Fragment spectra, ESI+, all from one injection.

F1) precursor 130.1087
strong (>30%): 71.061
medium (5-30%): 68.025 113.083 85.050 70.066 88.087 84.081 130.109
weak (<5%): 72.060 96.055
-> C4H12N5+; most likely C4H11N5 as [M+H]+. No structure assigned. Likely class: Organonitrogen compounds. Eluted at 0.3 min.
Peak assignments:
  130.109 = C4H12N5+ precursor
  113.083 = C4H9N4+
  88.087 = C3H10N3+
  71.061 = C3H7N2+

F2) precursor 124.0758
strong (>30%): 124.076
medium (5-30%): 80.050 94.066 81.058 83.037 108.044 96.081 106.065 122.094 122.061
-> C7H10NO+; most likely C7H9NO as [M+H]+. No structure assigned. Likely class: Pyridines and derivatives. Eluted at 0.3 min.
Peak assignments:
  124.076 = C7H10NO+ precursor
  108.044 = C6H6NO+
  106.065 = C7H8N+
  96.081 = C6H10N+
  94.066 = C6H8N+
  80.050 = C5H6N+

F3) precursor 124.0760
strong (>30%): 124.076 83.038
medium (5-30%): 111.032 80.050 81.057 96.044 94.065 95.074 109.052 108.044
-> C7H10NO+; most likely C7H9NO as [M+H]+. No structure assigned. Likely class: Pyridines and derivatives. Eluted at 0.4 min.
Peak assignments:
  124.076 = C7H10NO+ precursor
  108.044 = C6H6NO+
  96.044 = C5H6NO+
  94.065 = C6H8N+
  80.050 = C5H6N+

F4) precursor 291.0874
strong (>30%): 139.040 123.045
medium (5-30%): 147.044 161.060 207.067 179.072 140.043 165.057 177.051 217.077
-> Neutral formula C15H14O6 ([M+H]+); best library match epicatechin, SMILES Oc1cc(O)c2c(c1)OC(c1ccc(O)c(O)c1)C(O)C2. The spectrum does not separate it from 3`,4,4`,5,7-Pentahydroxyflavan (Oc1cc(O)c2c(c1)OC(c1ccc(O)c(O)c1)CC2O). (Phenylpropanoids and polyketides / Flavonoids). Eluted at 1.4 min.
Peak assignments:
  207.067 = C11H11O4+
  179.072 = C10H11O3+
  161.060 = C10H9O2+
  147.044 = C9H7O2+
  139.040 = C7H7O3+
  123.045 = C7H7O2+

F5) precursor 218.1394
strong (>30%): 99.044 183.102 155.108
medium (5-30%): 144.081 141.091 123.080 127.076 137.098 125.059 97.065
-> C10H20NO4+; most likely C10H16O4 as [M+NH4]+. No structure assigned. Eluted at 1.5 min.
Chance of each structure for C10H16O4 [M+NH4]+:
  6,9-dioxo-decanoic acid, CC(=O)CCC(=O)CCCCC(=O)O: 0.32
  4-acetyl-4-hydroxyoctane-2,7-dione, CC(=O)CCC(O)(CC(C)=O)C(C)=O: 0.03
  not listed: 0.65
Peak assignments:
  183.102 = C10H15O3+
  155.108 = C9H15O2+
  141.091 = C8H13O2+
  137.098 = C9H13O+
  127.076 = C7H11O2+
  125.059 = C7H9O2+
  123.080 = C8H11O+
  99.044 = C5H7O2+
  97.065 = C6H9O+

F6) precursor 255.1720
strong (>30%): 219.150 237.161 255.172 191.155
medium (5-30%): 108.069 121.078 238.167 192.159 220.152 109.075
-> Composition C13H23N2O3+; not identified further. Eluted at 2.4 min.
Chance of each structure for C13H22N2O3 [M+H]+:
  O=C(O)CCCCCCCCC(O)c1cnc[nH]1 (in silico): 0.11
  not listed: 0.89
Peak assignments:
  255.172 = C13H23N2O3+ precursor
  237.161 = C13H21N2O2+
  219.150 = C13H19N2O+
  191.155 = C12H19N2+
  121.078 = C7H9N2+

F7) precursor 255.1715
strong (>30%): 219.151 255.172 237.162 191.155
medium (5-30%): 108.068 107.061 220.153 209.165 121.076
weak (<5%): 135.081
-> Composition C13H23N2O3+; not identified further. Eluted at 2.4 min.
Chance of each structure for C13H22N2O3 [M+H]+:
  O=C(O)CCCCCCCCC(O)c1cnc[nH]1 (in silico): 0.11
  not listed: 0.89
Peak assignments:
  255.172 = C13H23N2O3+ precursor
  237.162 = C13H21N2O2+
  219.151 = C13H19N2O+
  209.165 = C12H21N2O+
  191.155 = C12H19N2+
  135.081 = C9H11O+
  121.076 = C7H9N2+
  107.061 = C6H7N2+

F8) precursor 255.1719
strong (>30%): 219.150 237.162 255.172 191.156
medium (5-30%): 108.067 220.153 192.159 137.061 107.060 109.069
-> Composition C13H23N2O3+; not identified further. Eluted at 2.5 min.
Chance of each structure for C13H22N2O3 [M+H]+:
  O=C(O)CCCCCCCCC(O)c1cnc[nH]1 (in silico): 0.11
  not listed: 0.89
Peak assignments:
  255.172 = C13H23N2O3+ precursor
  237.162 = C13H21N2O2+
  219.150 = C13H19N2O+
  191.156 = C12H19N2+
  137.061 = C8H9O2+
  108.067 = C3H10NO3+
  107.060 = C6H7N2+

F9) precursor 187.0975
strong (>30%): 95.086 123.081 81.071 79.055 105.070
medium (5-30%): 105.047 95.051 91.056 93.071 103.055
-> C9H15O4+; most likely C9H14O4 as [M+H]+. No structure assigned. Eluted at 2.6 min.
Peak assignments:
  123.081 = C8H11O+
  105.070 = C8H9+
  103.055 = C8H7+
  95.086 = C7H11+
  95.051 = C6H7O+
  93.071 = C7H9+
  81.071 = C6H9+
  79.055 = C6H7+

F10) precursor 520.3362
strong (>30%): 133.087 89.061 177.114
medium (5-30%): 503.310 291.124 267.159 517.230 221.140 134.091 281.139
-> Formula C22H46O12, ion [M+NH4]+. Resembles undecaethylene glycol (OCCOCCOCCOCCOCCOCCOCCOCCOCCOCCOCCO) but not peak for peak; possibly an isomer. Compound class: Organic oxygen compounds > Organooxygen compounds. Eluted at 3.2 min.
Peak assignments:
  503.310 = C22H47O12+
  221.140 = C10H21O5+
  177.114 = C8H17O4+
  133.087 = C6H13O3+
  89.061 = C4H9O2+

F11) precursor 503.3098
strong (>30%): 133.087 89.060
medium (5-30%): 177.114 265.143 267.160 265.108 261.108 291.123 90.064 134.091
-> [M+H]+ of C22H46O12. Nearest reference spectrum undecaethylene glycol, OCCOCCOCCOCCOCCOCCOCCOCCOCCOCCOCCO; the fit is partial, so an isomer is as likely. (Organooxygen compounds). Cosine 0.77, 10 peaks. Possibly an in-source product of F10. Eluted at 3.2 min.
Peak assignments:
  177.114 = C8H17O4+
  133.087 = C6H13O3+
  89.060 = C4H9O2+

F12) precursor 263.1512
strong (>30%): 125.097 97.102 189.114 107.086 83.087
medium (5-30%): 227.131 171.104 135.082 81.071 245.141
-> C12H22O6, [M+H]+: MG 9:1;O2 or an isomer (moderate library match). (monoacylglycerol). Eluted at 3.4 min.
Peak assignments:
  245.141 = C12H21O5+
  227.131 = C12H19O4+
  189.114 = C9H17O4+
  171.104 = C9H15O3+
  135.082 = C9H11O+
  125.097 = C8H13O+
  107.086 = C8H11+
  97.102 = C7H13+
  83.087 = C6H11+
  81.071 = C6H9+

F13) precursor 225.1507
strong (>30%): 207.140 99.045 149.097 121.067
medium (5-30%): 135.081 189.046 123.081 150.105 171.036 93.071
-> C13H21O3+; most likely C13H20O3 as [M+H]+. No structure assigned. Eluted at 3.5 min.
Peak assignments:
  207.140 = C13H19O2+
  149.097 = C10H13O+
  135.081 = C9H11O+
  123.081 = C8H11O+
  99.045 = C5H7O2+
  93.071 = C7H9+

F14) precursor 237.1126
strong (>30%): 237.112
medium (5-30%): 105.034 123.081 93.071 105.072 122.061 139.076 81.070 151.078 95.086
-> C11H18NaO4+; most likely C11H18O4 as [M+Na]+. No structure assigned. Another ion of the same compound would help confirm this. Eluted at 4.0 min.
Peak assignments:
  237.112 = C11H18NaO4+ precursor
  139.076 = C8H11O2+
  123.081 = C8H11O+
  105.072 = C8H9+
  105.034 = C7H5O+
  95.086 = C7H11+
  93.071 = C7H9+
  81.070 = C6H9+

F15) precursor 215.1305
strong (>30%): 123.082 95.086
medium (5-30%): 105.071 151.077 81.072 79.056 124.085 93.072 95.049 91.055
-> C11H19O4+; most likely C11H18O4 as [M+H]+. No structure assigned. Eluted at 4.0 min.
Peak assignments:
  151.077 = C9H11O2+
  123.082 = C8H11O+
  105.071 = C8H9+
  95.086 = C7H11+
  95.049 = C6H7O+
  93.072 = C7H9+
  91.055 = C7H7+
  81.072 = C6H9+
  79.056 = C6H7+

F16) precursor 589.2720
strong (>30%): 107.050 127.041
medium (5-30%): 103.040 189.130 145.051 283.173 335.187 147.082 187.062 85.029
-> Composition C31H41O11+; not identified further. Eluted at 4.3 min.
Peak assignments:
  335.187 = C19H27O5+
  187.062 = C8H11O5+
  147.082 = C10H11O+
  145.051 = C6H9O4+
  127.041 = C6H7O3+
  107.050 = C7H7O+
  103.040 = C4H7O3+
  85.029 = C4H5O2+

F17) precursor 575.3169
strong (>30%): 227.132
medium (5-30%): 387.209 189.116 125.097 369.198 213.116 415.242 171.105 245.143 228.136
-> Formula C37H39FN4O ([M+H]+), rings plus double bonds: 20. No structure assigned. Eluted at 5.4 min.
Peak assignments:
  245.143 = C15H18FN2+
  227.132 = C10H16FN4O+
  213.116 = C9H14FN4O+
  171.105 = C7H12FN4+
  125.097 = C8H13O+

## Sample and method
Species: Homo sapiens
Mass spectrometer: impact
Study design: Untargeted LC-MS/MS metabolomics of human urine and stool samples from people with type 1 diabetes and non-diabetic controls, with normal or overweight status. The design supports comparing disease groups and body-weight groups.
Run details: material: Urine; method: C18 RP-UHPLC, positive mode, Bruker Maxis Impact
Project: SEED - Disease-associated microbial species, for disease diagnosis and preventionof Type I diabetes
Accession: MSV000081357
